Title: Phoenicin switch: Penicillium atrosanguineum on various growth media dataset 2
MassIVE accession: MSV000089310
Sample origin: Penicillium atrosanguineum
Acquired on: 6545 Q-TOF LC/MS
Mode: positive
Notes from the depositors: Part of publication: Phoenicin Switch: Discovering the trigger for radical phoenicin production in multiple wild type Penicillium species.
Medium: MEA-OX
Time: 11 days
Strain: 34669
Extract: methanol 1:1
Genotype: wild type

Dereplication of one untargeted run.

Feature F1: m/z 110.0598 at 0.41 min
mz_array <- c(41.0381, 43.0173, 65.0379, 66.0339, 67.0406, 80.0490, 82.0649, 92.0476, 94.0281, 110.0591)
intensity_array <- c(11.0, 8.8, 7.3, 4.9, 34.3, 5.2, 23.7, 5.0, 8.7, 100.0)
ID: Ion formula C6H8NO+; adduct and structure open.
Fragment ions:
- 110.0591 C6H8NO+ (precursor)
- 94.0281 C5H4NO+ (CH4 lost)
- 92.0476 C6H6N+ (H2O lost)
- 82.0649 C5H8N+ (CO lost)
- 80.0490 C5H6N+ (CH2O lost)
- 66.0339 C4H4N+ (C2H4O lost)
- 65.0379 C5H5+ (CH3NO lost)
- 43.0173 C2H3O+ (C4H5N lost)
- 41.0381 C3H5+ (C3H3NO lost)

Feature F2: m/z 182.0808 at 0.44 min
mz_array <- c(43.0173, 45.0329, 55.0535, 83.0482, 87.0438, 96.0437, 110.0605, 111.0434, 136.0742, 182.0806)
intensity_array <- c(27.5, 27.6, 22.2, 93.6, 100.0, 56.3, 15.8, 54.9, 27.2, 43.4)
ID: Ion C9H12NO3+, likely [M+H]+ of C9H11NO3; structure open.
Structure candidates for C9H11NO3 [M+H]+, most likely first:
- 0.07 4-(2-Formyl-1H-pyrrol-1-yl)butanoic acid, O=Cc1cccn1CCCC(=O)O
- 0.03 4-(4-oxo-1-pyridinyl)butanoic acid, O=C(O)CCCn1ccc(=O)cc1
- 0.90 not listed
Fragment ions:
- 182.0806 C9H12NO3+ (precursor)
- 136.0742 C8H10NO+ (CH2O2 lost)
- 111.0434 C6H7O2+ (C3H5NO lost)
- 110.0605 C6H8NO+ (C3H4O2 lost)
- 96.0437 C5H6NO+ (C4H6O2 lost)
- 87.0438 C4H7O2+ (C5H5NO lost)
- 83.0482 C5H7O+ (C4H5NO2 lost)
- 55.0535 C4H7+
- 45.0329 C2H5O+
- 43.0173 C2H3O+

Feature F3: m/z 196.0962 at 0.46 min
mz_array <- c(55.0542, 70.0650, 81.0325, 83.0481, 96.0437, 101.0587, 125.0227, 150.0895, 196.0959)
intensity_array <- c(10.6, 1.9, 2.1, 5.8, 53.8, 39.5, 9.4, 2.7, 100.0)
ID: Ion formula C10H14NO3+; adduct and structure open.
Structure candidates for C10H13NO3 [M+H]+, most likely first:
- 0.14 5-(4-oxo-1-pyridinyl)pentanoic acid, O=C(O)CCCCn1ccc(=O)cc1
- 0.03 O=C([O-])CCCC[n+]1cccc(O)c1 (in silico)
- 0.83 not listed
Fragment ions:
- 196.0959 C10H14NO3+ (precursor)
- 150.0895 C9H12NO+ (CH2O2 lost)
- 125.0227 C6H5O3+ (C4H9N lost)
- 101.0587 C5H9O2+ (C5H5NO lost)
- 96.0437 C5H6NO+
- 83.0481 C5H7O+
- 55.0542 C4H7+

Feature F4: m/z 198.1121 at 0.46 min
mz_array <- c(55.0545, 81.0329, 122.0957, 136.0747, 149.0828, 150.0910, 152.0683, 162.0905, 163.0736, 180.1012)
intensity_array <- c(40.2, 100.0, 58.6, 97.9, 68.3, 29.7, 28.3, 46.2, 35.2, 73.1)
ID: Ion C10H16NO3+, likely [M+H]+ of C10H15NO3; structure open.
Fragment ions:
- 180.1012 C10H14NO2+ (H2O lost)
- 163.0736 C10H11O2+ (H2O + NH3 lost)
- 162.0905 C10H12NO+ (2 H2O lost)
- 152.0683 C8H10NO2+ (C2H6O lost)
- 150.0910 C9H12NO+ (CH4O2 lost)
- 136.0747 C8H10NO+ (C2H6O2 lost)
- 122.0957 C8H12N+ (C2H4O3 lost)
- 81.0329 C5H5O+
- 55.0545 C4H7+

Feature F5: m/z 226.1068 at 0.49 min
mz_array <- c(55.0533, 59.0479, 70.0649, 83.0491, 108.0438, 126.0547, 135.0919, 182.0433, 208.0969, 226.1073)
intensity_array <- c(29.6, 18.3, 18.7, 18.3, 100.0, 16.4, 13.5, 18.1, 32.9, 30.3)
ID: Ion C11H16NO4+, likely [M+H]+ of C11H15NO4; structure open.
Fragment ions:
- 226.1073 C11H16NO4+ (precursor)
- 208.0969 C11H14NO3+ (H2O lost)
- 182.0433 C8H8NO4+ (C3H8 lost)
- 126.0547 C6H8NO2+
- 108.0438 C6H6NO+
- 83.0491 C5H7O+
- 70.0649 C4H8N+
- 59.0479 C3H7O+
- 55.0533 C4H7+
